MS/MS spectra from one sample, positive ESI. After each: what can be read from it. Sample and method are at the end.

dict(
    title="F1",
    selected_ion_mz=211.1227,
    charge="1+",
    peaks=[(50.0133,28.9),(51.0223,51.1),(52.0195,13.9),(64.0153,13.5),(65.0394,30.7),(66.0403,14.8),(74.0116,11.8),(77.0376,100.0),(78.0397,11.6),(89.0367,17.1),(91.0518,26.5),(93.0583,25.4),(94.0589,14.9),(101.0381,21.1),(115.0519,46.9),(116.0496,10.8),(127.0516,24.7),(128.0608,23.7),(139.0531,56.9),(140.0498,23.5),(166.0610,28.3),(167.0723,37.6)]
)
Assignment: C14H15N2+; most likely C14H14N2 as [M+H]+. No structure assigned. tR 2.0 min.
Peak assignments: 140.0498 = C10H6N+ loss of C4H9N | 139.0531 = C11H7+ loss of C3H8N2 | 116.0496 = C8H6N+ loss of C6H9N | 101.0381 = C8H5+ | 89.0367 = C7H5+ | 77.0376 = C6H5+ | 65.0394 = C5H5+ | 52.0195 = C3H2N+ | 51.0223 = C4H3+
Candidates for C14H14N2 [M+H]+, with the chance of each: N,N-diphenylaziridin-1-amine, c1ccc(N(c2ccccc2)N2CC2)cc1 (0.07) | 2-ethenyl-1,1-diphenylhydrazine, C=CNN(c1ccccc1)c1ccccc1 (0.05) | something else (0.88)

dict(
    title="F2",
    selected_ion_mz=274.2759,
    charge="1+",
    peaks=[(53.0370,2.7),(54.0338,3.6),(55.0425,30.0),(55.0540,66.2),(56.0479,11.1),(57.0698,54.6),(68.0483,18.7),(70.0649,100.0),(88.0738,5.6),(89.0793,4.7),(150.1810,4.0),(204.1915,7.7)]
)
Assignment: [M+H]+ of C16H35NO2. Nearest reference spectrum Lauryldiethanolamine, CCCCCCCCCCCCN(CCO)CCO; the fit is partial, so an isomer is as likely. The spectrum does not place double bonds or branches. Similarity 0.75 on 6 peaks. tR 2.0 min.
Peak assignments: 88.0738 = C4H10NO+ | 70.0649 = C4H8N+ | 68.0483 = C4H6N+ | 57.0698 = C4H9+ | 55.0540 = C4H7+

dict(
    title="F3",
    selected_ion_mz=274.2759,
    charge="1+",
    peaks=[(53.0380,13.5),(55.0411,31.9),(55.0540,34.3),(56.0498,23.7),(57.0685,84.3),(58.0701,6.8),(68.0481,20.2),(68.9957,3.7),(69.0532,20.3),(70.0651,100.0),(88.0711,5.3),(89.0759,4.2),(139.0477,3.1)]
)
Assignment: [M+H]+ of C16H35NO2. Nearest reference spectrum Lauryldiethanolamine, CCCCCCCCCCCCN(CCO)CCO; the fit is partial, so an isomer is as likely. Chain isomers are possible. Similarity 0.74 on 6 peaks. tR 2.0 min.
Peak assignments: 70.0651 = C4H8N+ | 68.0481 = C4H6N+ | 57.0685 = C4H9+ | 56.0498 = C3H6N+ | 55.0540 = C4H7+

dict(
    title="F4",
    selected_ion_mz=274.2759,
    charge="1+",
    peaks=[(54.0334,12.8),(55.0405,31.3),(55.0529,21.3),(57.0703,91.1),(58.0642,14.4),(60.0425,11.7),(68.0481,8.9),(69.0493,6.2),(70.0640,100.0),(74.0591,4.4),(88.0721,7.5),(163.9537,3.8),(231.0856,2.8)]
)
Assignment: C16H35NO2, [M+H]+: Lauryldiethanolamine or an isomer (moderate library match). CCCCCCCCCCCCN(CCO)CCO Chain, branch and double-bond positions are not determined. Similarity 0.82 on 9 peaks. tR 2.0 min.
Peak assignments: 74.0591 = C3H8NO+ | 70.0640 = C4H8N+ | 68.0481 = C4H6N+ | 58.0642 = C3H8N+ | 57.0703 = C4H9+ | 55.0529 = C4H7+

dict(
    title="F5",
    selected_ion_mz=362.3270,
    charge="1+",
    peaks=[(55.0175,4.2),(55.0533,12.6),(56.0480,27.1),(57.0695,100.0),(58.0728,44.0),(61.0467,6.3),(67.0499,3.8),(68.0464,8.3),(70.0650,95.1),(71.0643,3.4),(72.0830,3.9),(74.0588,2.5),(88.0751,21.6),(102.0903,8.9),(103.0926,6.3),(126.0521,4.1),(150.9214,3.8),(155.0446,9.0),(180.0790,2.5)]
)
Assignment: C20H44NO4+; most likely C20H43NO4 as [M+H]+. No structure assigned. tR 2.0 min.
Peak assignments: 102.0903 = C5H12NO+ | 88.0751 = C4H10NO+ | 70.0650 = C4H8N+ | 57.0695 = C4H9+ | 56.0480 = C3H6N+ | 55.0533 = C4H7+ | 55.0175 = C3H3O+
Candidates for C20H43NO4 [M+H]+, with the chance of each: CCCCCCCCCCCCN(CCOCCO)CCOCCO (0.22) | CCCCCCCCCCCCOCCOCCN(CCO)CCO (in silico) (0.05) | something else (0.73)

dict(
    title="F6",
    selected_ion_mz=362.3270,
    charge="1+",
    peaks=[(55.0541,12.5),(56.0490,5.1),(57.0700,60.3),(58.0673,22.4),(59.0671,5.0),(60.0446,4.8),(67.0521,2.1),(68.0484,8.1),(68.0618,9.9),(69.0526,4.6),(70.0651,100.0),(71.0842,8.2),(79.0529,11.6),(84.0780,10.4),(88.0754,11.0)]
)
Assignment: C20H44NO4+; most likely C20H43NO4 as [M+H]+. No structure assigned. Likely class: Organonitrogen compounds. tR 2.0 min.
Peak assignments: 88.0754 = C4H10NO+ | 79.0529 = C6H7+ | 71.0842 = C5H11+ | 70.0651 = C4H8N+ | 68.0484 = C4H6N+ | 60.0446 = C2H6NO+ | 57.0700 = C4H9+ | 56.0490 = C3H6N+ | 55.0541 = C4H7+
Candidates for C20H43NO4 [M+H]+, with the chance of each: CCCCCCCCCCCCN(CCOCCO)CCOCCO (0.22) | CCCCCCCCCCCCOCCOCCN(CCO)CCO (in silico) (0.05) | something else (0.73)

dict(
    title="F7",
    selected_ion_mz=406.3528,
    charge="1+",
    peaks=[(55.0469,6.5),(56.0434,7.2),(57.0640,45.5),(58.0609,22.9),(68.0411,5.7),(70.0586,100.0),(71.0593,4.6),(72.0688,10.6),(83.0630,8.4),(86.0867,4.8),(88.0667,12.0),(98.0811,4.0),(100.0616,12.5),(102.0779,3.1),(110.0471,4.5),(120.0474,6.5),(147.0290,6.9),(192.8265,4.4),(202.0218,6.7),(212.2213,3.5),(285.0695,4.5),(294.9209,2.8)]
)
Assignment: No annotation. tR 2.0 min.

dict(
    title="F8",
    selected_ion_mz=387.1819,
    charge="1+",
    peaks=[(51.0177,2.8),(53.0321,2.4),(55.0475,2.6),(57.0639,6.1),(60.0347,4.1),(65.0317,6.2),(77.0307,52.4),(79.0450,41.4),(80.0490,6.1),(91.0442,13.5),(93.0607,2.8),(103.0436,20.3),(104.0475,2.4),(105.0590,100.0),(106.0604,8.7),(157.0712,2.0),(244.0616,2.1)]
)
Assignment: Unassigned. tR 2.1 min.

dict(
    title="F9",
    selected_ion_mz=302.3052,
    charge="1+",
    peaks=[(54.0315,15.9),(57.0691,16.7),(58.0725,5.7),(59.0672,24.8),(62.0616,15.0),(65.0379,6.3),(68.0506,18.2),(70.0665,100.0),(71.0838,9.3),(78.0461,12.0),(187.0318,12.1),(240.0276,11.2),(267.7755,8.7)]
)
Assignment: C18H40NO2+; most likely C18H39NO2 as [M+H]+. No structure assigned. tR 2.3 min.
Peak assignments: 71.0838 = C5H11+ | 70.0665 = C4H8N+ | 68.0506 = C4H6N+ | 65.0379 = C5H5+ | 57.0691 = C4H9+
Candidates, with the chance of each: 2,2'-(Tetradecylimino)diethanol, CCCCCCCCCCCCCCN(CCO)CCO as [M+H]+ (0.16) | ethyl hexadecanoate, CCCCCCCCCCCCCCCC(=O)OCC as [M+NH4]+ (0.05) | something else (0.79)

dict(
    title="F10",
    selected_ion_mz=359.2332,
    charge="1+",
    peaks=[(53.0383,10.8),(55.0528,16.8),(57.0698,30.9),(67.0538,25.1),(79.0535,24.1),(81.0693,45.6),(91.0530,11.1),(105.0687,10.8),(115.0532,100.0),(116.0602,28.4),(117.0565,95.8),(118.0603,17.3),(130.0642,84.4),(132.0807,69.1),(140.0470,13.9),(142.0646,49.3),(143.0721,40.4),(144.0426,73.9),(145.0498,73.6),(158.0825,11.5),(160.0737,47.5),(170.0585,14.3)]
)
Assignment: C21H31N2O3+; most likely C21H30N2O3 as [M+H]+. No structure assigned. tR 2.4 min.
Peak assignments: 170.0585 = C11H8NO+ | 160.0737 = C10H10NO+ | 144.0426 = C9H6NO+ | 142.0646 = C10H8N+ | 132.0807 = C9H10N+ | 130.0642 = C9H8N+ | 115.0532 = C9H7+ | 105.0687 = C8H9+ | 91.0530 = C7H7+ | 81.0693 = C6H9+ | 79.0535 = C6H7+ | 67.0538 = C5H7+ | 57.0698 = C4H9+ | 55.0528 = C4H7+ | 53.0383 = C4H5+
Candidates for C21H30N2O3 [M+H]+, with the chance of each: CCCCCCCCC(=O)NC(Cc1c[nH]c2ccccc12)C(=O)OC (in silico) (0.18) | something else (0.82)

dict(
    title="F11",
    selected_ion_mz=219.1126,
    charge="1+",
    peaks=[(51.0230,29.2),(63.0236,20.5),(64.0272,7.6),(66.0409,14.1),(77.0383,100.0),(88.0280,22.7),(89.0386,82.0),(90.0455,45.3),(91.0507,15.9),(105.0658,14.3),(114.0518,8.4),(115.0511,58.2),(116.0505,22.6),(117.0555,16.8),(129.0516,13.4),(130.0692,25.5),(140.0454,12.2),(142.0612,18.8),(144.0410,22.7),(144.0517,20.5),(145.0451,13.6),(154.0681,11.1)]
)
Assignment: C12H15N2O2+; most likely C12H14N2O2 as [M+H]+. No structure assigned. tR 2.4 min.
Peak assignments: 116.0505 = C8H6N+ | 115.0511 = C4H7N2O2+ | 105.0658 = C3H9N2O2+ | 89.0386 = C7H5+ | 77.0383 = C6H5+ | 63.0236 = C5H3+ | 51.0230 = C4H3+

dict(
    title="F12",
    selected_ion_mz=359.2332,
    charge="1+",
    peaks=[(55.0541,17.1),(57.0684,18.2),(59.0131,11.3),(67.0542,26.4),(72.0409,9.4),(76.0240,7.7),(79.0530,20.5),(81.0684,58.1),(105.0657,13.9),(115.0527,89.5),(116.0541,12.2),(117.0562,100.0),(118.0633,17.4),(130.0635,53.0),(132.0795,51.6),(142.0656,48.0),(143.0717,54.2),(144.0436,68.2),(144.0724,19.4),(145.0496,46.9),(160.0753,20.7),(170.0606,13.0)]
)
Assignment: C21H31N2O3+; most likely C21H30N2O3 as [M+H]+. No structure assigned. Likely class: Carboxylic acids and derivatives. tR 2.4 min.
Peak assignments: 170.0606 = C11H8NO+ | 160.0753 = C10H10NO+ | 144.0436 = C9H6NO+ | 142.0656 = C10H8N+ | 132.0795 = C9H10N+ | 130.0635 = C9H8N+ | 118.0633 = C8H8N+ | 115.0527 = C9H7+ | 105.0657 = C3H9N2O2+ | 81.0684 = C6H9+ | 79.0530 = C6H7+ | 67.0542 = C5H7+ | 59.0131 = C2H3O2+ | 57.0684 = C4H9+ | 55.0541 = C4H7+
Candidates for C21H30N2O3 [M+H]+, with the chance of each: CCCCCCCCC(=O)NC(Cc1c[nH]c2ccccc12)C(=O)OC (in silico) (0.18) | something else (0.82)

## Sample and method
Sample origin: Antarctic bacteria
MS platform: Agilent QTOF
Preparation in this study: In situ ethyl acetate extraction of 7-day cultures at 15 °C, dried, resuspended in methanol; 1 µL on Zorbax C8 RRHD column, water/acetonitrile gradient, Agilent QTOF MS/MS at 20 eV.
Medium: IMA
Treatment: lipopolysaccharide (LPS)
Title: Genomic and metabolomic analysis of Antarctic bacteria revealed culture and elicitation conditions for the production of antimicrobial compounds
